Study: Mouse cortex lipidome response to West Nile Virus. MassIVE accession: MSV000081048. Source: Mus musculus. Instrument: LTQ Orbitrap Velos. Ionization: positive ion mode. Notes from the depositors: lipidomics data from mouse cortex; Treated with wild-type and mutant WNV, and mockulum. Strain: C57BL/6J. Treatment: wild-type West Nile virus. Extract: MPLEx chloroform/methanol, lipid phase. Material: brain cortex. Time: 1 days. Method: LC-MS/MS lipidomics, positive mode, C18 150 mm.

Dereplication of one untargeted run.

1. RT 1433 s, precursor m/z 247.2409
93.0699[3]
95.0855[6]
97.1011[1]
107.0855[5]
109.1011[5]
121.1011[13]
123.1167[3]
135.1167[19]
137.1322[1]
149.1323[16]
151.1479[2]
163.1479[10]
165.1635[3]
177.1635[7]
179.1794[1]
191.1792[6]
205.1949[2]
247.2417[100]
The ion is C18H31+.
Peaks: 93.0699 C7H9+ | 95.0855 C7H11+ | 97.1011 C7H13+ | 107.0855 C8H11+ | 109.1011 C8H13+ | 121.1011 C9H13+ | 123.1167 C9H15+ | 135.1167 C10H15+ | 137.1322 C10H17+ | 149.1323 C11H17+ (loss of C7H14) | 151.1479 C11H19+ (loss of C7H12) | 163.1479 C12H19+ (loss of C6H12) | 165.1635 C12H21+ (loss of C6H10) | 177.1635 C13H21+ (loss of C5H10) | 179.1794 C13H23+ (loss of C5H8) | 191.1792 C14H23+ (loss of C4H8) | 205.1949 C15H25+ (loss of C3H6) | 247.2417 C18H31+ (precursor)

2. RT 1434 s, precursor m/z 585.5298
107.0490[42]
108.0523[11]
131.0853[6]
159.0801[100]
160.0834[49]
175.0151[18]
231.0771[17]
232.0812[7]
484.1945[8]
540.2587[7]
The ion is C36H70N2NaO2+. Another ion of the same compound would help confirm this.
Peaks: 107.0490 C7H7O+ | 131.0853 C10H11+ | 159.0801 C11H11O+

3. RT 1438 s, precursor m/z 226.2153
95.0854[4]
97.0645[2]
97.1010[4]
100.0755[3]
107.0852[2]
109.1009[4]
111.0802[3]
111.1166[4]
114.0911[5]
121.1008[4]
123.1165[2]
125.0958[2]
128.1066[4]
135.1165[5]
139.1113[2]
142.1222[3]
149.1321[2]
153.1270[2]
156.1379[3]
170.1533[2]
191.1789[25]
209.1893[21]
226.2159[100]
The ion is C14H28NO+. Class: Fatty Acyls.
Peaks: 95.0854 C7H11+ | 97.0645 C6H9O+ | 97.1010 C7H13+ | 100.0755 C5H10NO+ | 107.0852 C8H11+ | 109.1009 C8H13+ | 111.0802 C7H11O+ | 111.1166 C8H15+ | 114.0911 C6H12NO+ | 121.1008 C9H13+ | 123.1165 C9H15+ | 125.0958 C8H13O+ | 128.1066 C7H14NO+ (loss of C7H14) | 139.1113 C9H15O+ (loss of C5H13N) | 142.1222 C8H16NO+ (loss of C6H12) | 149.1321 C11H17+ (loss of C3H11NO) | 153.1270 C10H17O+ (loss of C4H11N) | 156.1379 C9H18NO+ (loss of C5H10) | 170.1533 C10H20NO+ (loss of C4H8) | 191.1789 C14H23+ (loss of H2O + NH3) | 209.1893 C14H25O+ (loss of NH3) | 226.2159 C14H28NO+ (precursor)

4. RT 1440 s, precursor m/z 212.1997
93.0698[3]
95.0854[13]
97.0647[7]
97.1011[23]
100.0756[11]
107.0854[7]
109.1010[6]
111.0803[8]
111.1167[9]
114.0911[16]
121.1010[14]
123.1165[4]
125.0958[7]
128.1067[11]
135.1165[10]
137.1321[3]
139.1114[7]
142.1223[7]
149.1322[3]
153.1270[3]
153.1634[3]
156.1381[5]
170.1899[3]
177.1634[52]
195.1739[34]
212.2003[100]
The ion is C13H26NO+.
Peaks: 93.0698 C7H9+ | 95.0854 C7H11+ | 97.0647 C6H9O+ | 97.1011 C7H13+ | 100.0756 C5H10NO+ | 107.0854 C8H11+ | 109.1010 C8H13+ | 111.0803 C7H11O+ | 111.1167 C8H15+ | 114.0911 C6H12NO+ (loss of C7H14) | 123.1165 C9H15+ (loss of C4H11NO) | 125.0958 C8H13O+ (loss of C5H13N) | 128.1067 C7H14NO+ (loss of C6H12) | 135.1165 C10H15+ (loss of C3H11NO) | 137.1321 C10H17+ (loss of C3H9NO) | 139.1114 C9H15O+ (loss of C4H11N) | 142.1223 C8H16NO+ (loss of C5H10) | 149.1322 C11H17+ (loss of C2H9NO) | 153.1270 C10H17O+ (loss of C3H9N) | 153.1634 C11H21+ (loss of C2H5NO) | 156.1381 C9H18NO+ (loss of C4H8) | 170.1899 C11H24N+ (loss of C2H2O) | 177.1634 C13H21+ (loss of H2O + NH3) | 195.1739 C13H23O+ (loss of NH3) | 212.2003 C13H26NO+ (precursor)

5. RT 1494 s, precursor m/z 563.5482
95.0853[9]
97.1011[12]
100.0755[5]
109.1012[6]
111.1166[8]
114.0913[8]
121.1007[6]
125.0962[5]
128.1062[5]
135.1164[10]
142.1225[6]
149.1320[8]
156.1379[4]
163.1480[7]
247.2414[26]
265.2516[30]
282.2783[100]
The ion is C36H71N2O2+. Class: Fatty Acyls.
Peaks: 95.0853 C7H11+ | 97.1011 C7H13+ | 100.0755 C5H10NO+ | 109.1012 C8H13+ | 111.1166 C8H15+ | 114.0913 C6H12NO+ | 121.1007 C9H13+ | 125.0962 C8H13O+ | 128.1062 C7H14NO+ | 135.1164 C10H15+ | 142.1225 C8H16NO+ | 149.1320 C11H17+ | 156.1379 C9H18NO+ | 163.1480 C12H19+ | 247.2414 C18H31+ | 265.2516 C18H33O+ | 282.2783 C18H36NO+

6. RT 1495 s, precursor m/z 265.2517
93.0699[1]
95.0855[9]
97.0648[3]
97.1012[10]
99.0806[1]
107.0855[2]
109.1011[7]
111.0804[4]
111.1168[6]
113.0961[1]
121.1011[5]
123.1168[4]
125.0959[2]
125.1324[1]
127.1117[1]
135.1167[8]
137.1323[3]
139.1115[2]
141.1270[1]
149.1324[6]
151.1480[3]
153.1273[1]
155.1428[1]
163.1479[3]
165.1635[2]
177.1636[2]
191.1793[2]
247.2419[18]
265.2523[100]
The ion is C18H33O+. Class: Fatty Acyls.
Peaks: 93.0699 C7H9+ | 95.0855 C7H11+ | 97.0648 C6H9O+ | 97.1012 C7H13+ | 99.0806 C6H11O+ | 107.0855 C8H11+ | 109.1011 C8H13+ | 111.0804 C7H11O+ | 111.1168 C8H15+ | 113.0961 C7H13O+ | 121.1011 C9H13+ | 123.1168 C9H15+ | 125.0959 C8H13O+ | 125.1324 C9H17+ | 127.1117 C8H15O+ | 135.1167 C10H15+ | 137.1323 C10H17+ | 139.1115 C9H15O+ | 141.1270 C9H17O+ | 149.1324 C11H17+ | 151.1480 C11H19+ | 153.1273 C10H17O+ | 155.1428 C10H19O+ | 163.1479 C12H19+ | 165.1635 C12H21+ | 177.1636 C13H21+ (loss of C5H12O) | 191.1793 C14H23+ (loss of C4H10O) | 247.2419 C18H31+ (loss of H2O) | 265.2523 C18H33O+ (precursor)

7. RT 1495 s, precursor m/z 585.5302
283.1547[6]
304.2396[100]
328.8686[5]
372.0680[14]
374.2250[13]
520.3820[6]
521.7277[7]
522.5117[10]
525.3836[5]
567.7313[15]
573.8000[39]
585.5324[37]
The ion is C36H70N2NaO2+. Another ion of the same compound would help confirm this.
Peaks: 304.2396 C20H32O2+• | 585.5324 C36H70N2NaO2+ (precursor)

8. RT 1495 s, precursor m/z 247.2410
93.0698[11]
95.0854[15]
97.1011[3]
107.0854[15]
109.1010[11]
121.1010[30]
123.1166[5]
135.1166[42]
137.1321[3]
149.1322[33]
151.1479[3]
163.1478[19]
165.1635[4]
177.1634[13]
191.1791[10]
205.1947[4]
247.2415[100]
The ion is C18H31+. Possibly an in-source product of 5.
Peaks: 93.0698 C7H9+ | 95.0854 C7H11+ | 97.1011 C7H13+ | 107.0854 C8H11+ | 109.1010 C8H13+ | 121.1010 C9H13+ | 123.1166 C9H15+ | 135.1166 C10H15+ | 137.1321 C10H17+ | 149.1322 C11H17+ (loss of C7H14) | 151.1479 C11H19+ (loss of C7H12) | 163.1478 C12H19+ (loss of C6H12) | 165.1635 C12H21+ (loss of C6H10) | 177.1634 C13H21+ (loss of C5H10) | 191.1791 C14H23+ (loss of C4H8) | 205.1947 C15H25+ (loss of C3H6) | 247.2415 C18H31+ (precursor)

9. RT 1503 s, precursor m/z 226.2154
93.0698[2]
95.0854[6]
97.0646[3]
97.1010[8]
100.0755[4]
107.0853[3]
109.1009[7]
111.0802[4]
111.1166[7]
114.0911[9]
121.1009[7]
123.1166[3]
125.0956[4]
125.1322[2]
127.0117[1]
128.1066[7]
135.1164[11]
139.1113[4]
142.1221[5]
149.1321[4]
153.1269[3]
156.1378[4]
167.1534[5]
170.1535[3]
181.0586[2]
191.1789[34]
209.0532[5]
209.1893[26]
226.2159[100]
The ion is C14H28NO+. Class: Fatty Acyls.
Peaks: 93.0698 C7H9+ | 95.0854 C7H11+ | 97.0646 C6H9O+ | 97.1010 C7H13+ | 100.0755 C5H10NO+ | 107.0853 C8H11+ | 109.1009 C8H13+ | 111.0802 C7H11O+ | 111.1166 C8H15+ | 114.0911 C6H12NO+ | 121.1009 C9H13+ | 123.1166 C9H15+ | 125.0956 C8H13O+ | 125.1322 C9H17+ | 128.1066 C7H14NO+ (loss of C7H14) | 139.1113 C9H15O+ (loss of C5H13N) | 142.1221 C8H16NO+ (loss of C6H12) | 149.1321 C11H17+ (loss of C3H11NO) | 153.1269 C10H17O+ (loss of C4H11N) | 156.1378 C9H18NO+ (loss of C5H10) | 170.1535 C10H20NO+ (loss of C4H8) | 191.1789 C14H23+ (loss of H2O + NH3) | 209.1893 C14H25O+ (loss of NH3) | 226.2159 C14H28NO+ (precursor)

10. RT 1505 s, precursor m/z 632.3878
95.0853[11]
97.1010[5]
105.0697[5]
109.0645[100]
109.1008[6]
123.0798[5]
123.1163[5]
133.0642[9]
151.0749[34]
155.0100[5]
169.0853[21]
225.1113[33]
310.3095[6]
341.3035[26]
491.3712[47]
The ion is C32H59NO9P+. Class: Glycerophospholipids.
Peaks: 95.0853 C7H11+ | 97.1010 C7H13+ | 105.0697 C8H9+ | 109.0645 C7H9O+ | 109.1008 C8H13+ | 123.0798 C8H11O+ | 123.1163 C9H15+ | 133.0642 C9H9O+ | 151.0749 C9H11O2+ | 155.0100 C3H8O5P+ | 169.0853 C9H13O3+ | 225.1113 C12H17O4+ | 310.3095 C20H40NO+ | 341.3035 C21H41O3+ | 491.3712 C30H51O5+

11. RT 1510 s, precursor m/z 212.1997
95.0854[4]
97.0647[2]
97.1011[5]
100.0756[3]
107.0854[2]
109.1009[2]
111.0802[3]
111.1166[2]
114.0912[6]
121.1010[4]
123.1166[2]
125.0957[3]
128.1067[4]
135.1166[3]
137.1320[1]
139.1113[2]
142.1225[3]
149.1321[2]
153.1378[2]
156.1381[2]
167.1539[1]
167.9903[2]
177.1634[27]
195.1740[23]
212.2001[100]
The ion is C13H26NO+.
Peaks: 95.0854 C7H11+ | 97.0647 C6H9O+ | 97.1011 C7H13+ | 100.0756 C5H10NO+ | 107.0854 C8H11+ | 109.1009 C8H13+ | 111.0802 C7H11O+ | 111.1166 C8H15+ | 114.0912 C6H12NO+ (loss of C7H14) | 123.1166 C9H15+ (loss of C4H11NO) | 125.0957 C8H13O+ (loss of C5H13N) | 128.1067 C7H14NO+ (loss of C6H12) | 135.1166 C10H15+ (loss of C3H11NO) | 137.1320 C10H17+ (loss of C3H9NO) | 139.1113 C9H15O+ (loss of C4H11N) | 142.1225 C8H16NO+ (loss of C5H10) | 149.1321 C11H17+ (loss of C2H9NO) | 156.1381 C9H18NO+ (loss of C4H8) | 177.1634 C13H21+ (loss of H2O + NH3) | 195.1740 C13H23O+ (loss of NH3) | 212.2001 C13H26NO+ (precursor)

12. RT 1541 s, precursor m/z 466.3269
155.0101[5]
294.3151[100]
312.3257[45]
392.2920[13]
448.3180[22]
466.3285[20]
C23H49NO6P+; most likely C23H48NO6P as [M+H]+. No structure assigned. Class: Glycerophospholipids.
Peaks: 155.0101 C3H8O5P+ | 294.3151 C20H40N+ | 312.3257 C20H42NO+ | 392.2920 C20H43NO4P+ (loss of C3H6O2) | 448.3180 C23H47NO5P+ (loss of H2O) | 466.3285 C23H49NO6P+ (precursor)
